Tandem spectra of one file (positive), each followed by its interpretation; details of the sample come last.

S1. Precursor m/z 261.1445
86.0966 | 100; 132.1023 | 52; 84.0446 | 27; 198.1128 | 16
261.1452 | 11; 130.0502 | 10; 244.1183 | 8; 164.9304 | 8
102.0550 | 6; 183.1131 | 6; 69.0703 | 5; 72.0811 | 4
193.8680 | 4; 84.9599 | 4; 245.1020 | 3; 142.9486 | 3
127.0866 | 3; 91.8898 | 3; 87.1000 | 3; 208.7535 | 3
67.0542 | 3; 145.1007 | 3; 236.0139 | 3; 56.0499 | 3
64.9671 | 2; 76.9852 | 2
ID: Tentative: gamma-Glutamylleucine (C11H20N2O5, [M+H]+), CC(C)CC(N=C(O)CCC(N)C(=O)O)C(=O)O, or a close isomer. (Organic acids and derivatives / Carboxylic acids and derivatives). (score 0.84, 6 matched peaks). Retention time: 0.9 min.

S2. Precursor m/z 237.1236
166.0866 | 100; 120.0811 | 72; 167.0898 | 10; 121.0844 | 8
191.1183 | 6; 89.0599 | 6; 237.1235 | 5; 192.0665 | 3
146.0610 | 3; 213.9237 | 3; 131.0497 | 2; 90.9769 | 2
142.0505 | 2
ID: The ion is C12H17N2O3+. Class: Carboxylic acids and derivatives. Estimated probability 1.00. Retention time: 1.0 min.
Ranked candidates for C12H16N2O3 [M+H]+: Ala-phe, CC(N)C(=O)NC(Cc1ccccc1)C(=O)O 0.29; 2-(ethylcarbamoylamino)-3-phenylpropanoic acid, CCNC(=O)NC(Cc1ccccc1)C(=O)O 0.08; beta-Ala-Phe, NCCC(=O)NC(Cc1ccccc1)C(=O)O 0.03; none of these 0.60

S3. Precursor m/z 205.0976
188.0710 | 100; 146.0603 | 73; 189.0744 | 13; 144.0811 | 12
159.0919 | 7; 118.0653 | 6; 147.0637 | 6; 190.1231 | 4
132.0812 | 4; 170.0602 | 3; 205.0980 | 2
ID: Level 2: Tryptophan | C11H12N2O2 | [M+H]+ | NC(Cc1c[nH]c2ccccc12)C(=O)O The isomer O=C(O)CNCc1c[nH]c2ccccc12 fits about as well. (Organoheterocyclic compounds / Indoles and derivatives). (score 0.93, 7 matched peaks). Retention time: 1.2 min.

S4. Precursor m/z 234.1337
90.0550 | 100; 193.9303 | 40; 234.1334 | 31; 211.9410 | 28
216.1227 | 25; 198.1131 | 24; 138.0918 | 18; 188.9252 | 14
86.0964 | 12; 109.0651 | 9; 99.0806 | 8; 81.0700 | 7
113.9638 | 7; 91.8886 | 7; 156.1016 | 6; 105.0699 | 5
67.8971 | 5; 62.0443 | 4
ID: Likely formula C10H19NO5 ([M+H]+, ion C10H20NO5+). Estimated probability 0.97. Retention time: 1.3 min.
Ranked candidates for C10H19NO5 [M+H]+: CC(O)C(C)(C)C(O)C(=O)NCCC(=O)O 0.28; none of these 0.72

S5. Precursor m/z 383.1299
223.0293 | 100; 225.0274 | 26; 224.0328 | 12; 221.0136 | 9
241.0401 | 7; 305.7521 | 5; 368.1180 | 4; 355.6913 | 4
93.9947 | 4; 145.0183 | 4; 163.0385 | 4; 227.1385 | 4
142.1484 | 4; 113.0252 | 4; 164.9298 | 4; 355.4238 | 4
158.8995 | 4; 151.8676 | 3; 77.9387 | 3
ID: Unknown. Retention time: 1.4 min.

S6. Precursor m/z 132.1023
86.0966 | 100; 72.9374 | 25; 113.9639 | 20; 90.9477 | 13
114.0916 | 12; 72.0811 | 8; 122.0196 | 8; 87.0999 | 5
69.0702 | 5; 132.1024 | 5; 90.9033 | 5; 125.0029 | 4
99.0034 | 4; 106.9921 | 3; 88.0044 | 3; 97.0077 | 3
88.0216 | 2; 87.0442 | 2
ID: Likely formula C6H13NO2 ([M+H]+, ion C6H14NO2+). Class: Carboxylic acids and derivatives. Estimated probability 0.99. Retention time: 1.4 min.
Ranked candidates for C6H13NO2 [M+H]+: Leucine, CC(C)CC(N)C(=O)O 0.29; Isoleucine, CCC(C)C(N)C(=O)O 0.12; Norleucine, CCCCC(N)C(=O)O 0.05; none of these 0.54

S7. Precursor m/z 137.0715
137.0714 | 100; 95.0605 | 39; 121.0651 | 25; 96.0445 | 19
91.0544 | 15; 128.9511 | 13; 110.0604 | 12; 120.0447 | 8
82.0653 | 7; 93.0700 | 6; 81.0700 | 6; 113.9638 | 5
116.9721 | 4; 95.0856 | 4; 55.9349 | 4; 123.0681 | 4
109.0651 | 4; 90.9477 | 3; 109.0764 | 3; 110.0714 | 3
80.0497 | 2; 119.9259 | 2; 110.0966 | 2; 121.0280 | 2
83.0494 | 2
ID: The ion is C7H9N2O+. Estimated probability 0.91. Retention time: 1.6 min.

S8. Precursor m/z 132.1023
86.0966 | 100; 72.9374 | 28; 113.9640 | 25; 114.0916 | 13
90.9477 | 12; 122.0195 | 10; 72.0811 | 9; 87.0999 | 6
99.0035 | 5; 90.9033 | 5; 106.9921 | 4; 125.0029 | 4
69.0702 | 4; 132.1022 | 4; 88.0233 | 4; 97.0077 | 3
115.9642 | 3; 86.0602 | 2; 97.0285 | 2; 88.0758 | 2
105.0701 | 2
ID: Likely formula C6H13NO2 ([M+H]+, ion C6H14NO2+). Class: Carboxylic acids and derivatives. Estimated probability 0.98. Retention time: 1.6 min.
Ranked candidates for C6H13NO2 [M+H]+: Leucine, CC(C)CC(N)C(=O)O 0.29; Isoleucine, CCC(C)C(N)C(=O)O 0.12; Norleucine, CCCCC(N)C(=O)O 0.05; none of these 0.54

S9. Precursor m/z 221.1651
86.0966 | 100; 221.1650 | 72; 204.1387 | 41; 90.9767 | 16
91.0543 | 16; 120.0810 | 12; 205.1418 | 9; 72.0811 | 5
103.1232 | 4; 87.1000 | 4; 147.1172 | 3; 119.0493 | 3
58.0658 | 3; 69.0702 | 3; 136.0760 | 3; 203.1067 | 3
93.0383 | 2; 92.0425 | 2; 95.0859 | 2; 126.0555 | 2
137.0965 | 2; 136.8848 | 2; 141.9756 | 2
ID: Likely formula C13H20N2O ([M+H]+, ion C13H21N2O+). Class: Benzene and substituted derivatives. Estimated probability 0.98. Retention time: 1.6 min.
Ranked candidates for C13H20N2O [M+H]+: N-(5-aminopentyl)-2-phenylacetamide, NCCCCCNC(=O)Cc1ccccc1 (in silico) 0.23; none of these 0.77

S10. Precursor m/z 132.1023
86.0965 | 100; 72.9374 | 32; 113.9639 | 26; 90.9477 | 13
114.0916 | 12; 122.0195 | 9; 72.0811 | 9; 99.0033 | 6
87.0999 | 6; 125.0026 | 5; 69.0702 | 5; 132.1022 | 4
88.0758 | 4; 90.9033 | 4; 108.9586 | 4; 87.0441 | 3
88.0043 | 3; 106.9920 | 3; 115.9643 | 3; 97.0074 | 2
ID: Likely formula C6H13NO2 ([M+H]+, ion C6H14NO2+). Class: Carboxylic acids and derivatives. Estimated probability 0.98. Retention time: 1.8 min.
Ranked candidates for C6H13NO2 [M+H]+: Leucine, CC(C)CC(N)C(=O)O 0.29; Isoleucine, CCC(C)C(N)C(=O)O 0.12; Norleucine, CCCCC(N)C(=O)O 0.05; none of these 0.54

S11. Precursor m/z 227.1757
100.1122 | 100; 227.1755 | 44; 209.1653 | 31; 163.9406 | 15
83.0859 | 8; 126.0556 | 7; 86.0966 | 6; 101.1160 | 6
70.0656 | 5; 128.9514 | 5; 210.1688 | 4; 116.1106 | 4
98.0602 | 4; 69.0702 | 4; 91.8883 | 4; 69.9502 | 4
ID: The ion is C12H23N2O2+. Estimated probability 1.00. Retention time: 1.9 min.

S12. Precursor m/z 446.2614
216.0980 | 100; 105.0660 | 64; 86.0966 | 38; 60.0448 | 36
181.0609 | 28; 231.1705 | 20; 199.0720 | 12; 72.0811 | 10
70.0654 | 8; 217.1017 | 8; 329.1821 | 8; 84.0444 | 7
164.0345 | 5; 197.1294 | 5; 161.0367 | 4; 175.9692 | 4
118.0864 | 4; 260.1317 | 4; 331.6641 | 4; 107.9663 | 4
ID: Likely formula C19H35N5O7 ([M+H]+, ion C19H36N5O7+). Class: Carboxylic acids and derivatives. Estimated probability 0.97. Retention time: 2.0 min.
Ranked candidates for C19H35N5O7 [M+H]+: CC(C)CC(NC(=O)C(CCC(N)=O)NC(=O)C(N)CO)C(=O)NC(C(=O)O)C(C)C (in silico) 0.10; none of these 0.90

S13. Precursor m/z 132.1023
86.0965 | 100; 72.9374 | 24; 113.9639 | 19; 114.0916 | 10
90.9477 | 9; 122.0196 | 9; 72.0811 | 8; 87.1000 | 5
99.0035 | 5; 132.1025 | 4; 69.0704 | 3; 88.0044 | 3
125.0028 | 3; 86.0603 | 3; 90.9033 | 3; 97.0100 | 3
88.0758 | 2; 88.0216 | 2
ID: Likely formula C6H13NO2 ([M+H]+, ion C6H14NO2+). Class: Carboxylic acids and derivatives. Estimated probability 0.99. Retention time: 2.1 min.
Ranked candidates for C6H13NO2 [M+H]+: Leucine, CC(C)CC(N)C(=O)O 0.29; Isoleucine, CCC(C)C(N)C(=O)O 0.12; Norleucine, CCCCC(N)C(=O)O 0.05; none of these 0.54

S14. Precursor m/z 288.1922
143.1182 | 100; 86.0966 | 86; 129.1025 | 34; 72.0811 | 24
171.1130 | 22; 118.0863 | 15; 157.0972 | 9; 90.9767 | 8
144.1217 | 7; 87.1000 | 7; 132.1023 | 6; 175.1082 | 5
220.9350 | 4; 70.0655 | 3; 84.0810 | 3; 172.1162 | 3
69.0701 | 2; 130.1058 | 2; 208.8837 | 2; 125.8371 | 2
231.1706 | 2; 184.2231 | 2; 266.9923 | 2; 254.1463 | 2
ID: Likely formula C13H25N3O4 ([M+H]+, ion C13H26N3O4+). Estimated probability 0.99. Retention time: 2.1 min.
Ranked candidates for C13H25N3O4 [M+H]+: Gly-Ile-Val, CCC(C)C(NC(=O)CN)C(=O)NC(C(=O)O)C(C)C 0.23; Gly-Leu-Val, CC(C)CC(NC(=O)CN)C(=O)NC(C(=O)O)C(C)C 0.07; none of these 0.70

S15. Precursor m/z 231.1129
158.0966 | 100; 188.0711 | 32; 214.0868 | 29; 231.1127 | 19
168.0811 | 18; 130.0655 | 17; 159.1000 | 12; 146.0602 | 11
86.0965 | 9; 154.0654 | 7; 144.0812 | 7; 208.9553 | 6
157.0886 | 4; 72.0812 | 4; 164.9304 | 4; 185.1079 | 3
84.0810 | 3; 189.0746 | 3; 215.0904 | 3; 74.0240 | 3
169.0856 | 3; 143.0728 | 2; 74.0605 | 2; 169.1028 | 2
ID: Level 2: Tetrahydroharman-3-carboxylic acid | C13H14N2O2 | [M+H]+ | CC1NC(C(=O)O)Cc2c1[nH]c1ccccc21. Belongs to Alkaloids and derivatives / Harmala alkaloids. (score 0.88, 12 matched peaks). Retention time: 2.3 min.

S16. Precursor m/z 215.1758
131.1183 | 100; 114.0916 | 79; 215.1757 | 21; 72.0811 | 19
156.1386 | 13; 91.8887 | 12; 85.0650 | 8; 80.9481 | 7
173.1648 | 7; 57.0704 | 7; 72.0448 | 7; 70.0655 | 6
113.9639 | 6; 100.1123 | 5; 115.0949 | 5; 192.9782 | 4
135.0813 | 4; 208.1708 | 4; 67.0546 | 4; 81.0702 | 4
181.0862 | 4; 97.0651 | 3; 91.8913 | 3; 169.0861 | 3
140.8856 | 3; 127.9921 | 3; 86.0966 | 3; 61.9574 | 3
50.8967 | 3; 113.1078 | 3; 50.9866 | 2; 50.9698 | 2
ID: Likely formula C11H22N2O2 ([M+H]+, ion C11H23N2O2+). Estimated probability 0.93. Retention time: 2.4 min.

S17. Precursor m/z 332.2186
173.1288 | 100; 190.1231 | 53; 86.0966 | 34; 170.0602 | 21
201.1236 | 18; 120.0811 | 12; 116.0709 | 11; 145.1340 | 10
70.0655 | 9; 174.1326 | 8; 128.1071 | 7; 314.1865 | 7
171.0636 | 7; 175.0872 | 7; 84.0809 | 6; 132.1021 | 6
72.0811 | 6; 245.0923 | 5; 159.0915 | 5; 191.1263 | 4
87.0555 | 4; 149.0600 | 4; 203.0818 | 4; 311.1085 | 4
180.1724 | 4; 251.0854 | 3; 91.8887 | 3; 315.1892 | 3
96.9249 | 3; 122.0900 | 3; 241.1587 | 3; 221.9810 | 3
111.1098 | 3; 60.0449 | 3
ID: Likely formula C15H29N3O5 ([M+H]+, ion C15H30N3O5+). Class: Carboxylic acids and derivatives. Estimated probability 0.84. Retention time: 2.4 min.
Ranked candidates for C15H29N3O5 [M+H]+: Ser-Leu-Leu, CC(C)CC(NC(=O)C(CC(C)C)NC(=O)C(N)CO)C(=O)O 0.23; Ser-Ile-Ile, CCC(C)C(NC(=O)C(NC(=O)C(N)CO)C(C)CC)C(=O)O 0.12; Thr-Val-Ile, CCC(C)C(NC(=O)C(NC(=O)C(N)C(C)O)C(C)C)C(=O)O 0.09; Ser-Ile-Leu, CCC(C)C(NC(=O)C(N)CO)C(=O)NC(CC(C)C)C(=O)O 0.08; Ser-Leu-Ile, CCC(C)C(NC(=O)C(CC(C)C)NC(=O)C(N)CO)C(=O)O 0.05; none of these 0.43

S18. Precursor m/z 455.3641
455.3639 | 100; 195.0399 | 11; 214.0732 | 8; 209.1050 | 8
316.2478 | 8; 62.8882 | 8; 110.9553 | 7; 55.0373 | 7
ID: Unknown. Retention time: 3.4 min.

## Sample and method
Source: Homo sapiens
Mass spectrometer: Q Exactive
Preparation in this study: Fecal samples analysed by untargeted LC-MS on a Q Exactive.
Material: feces
Clinical group: inflammatory bowel disease
Study: IBD Stool Samples Metabolomics
Accession: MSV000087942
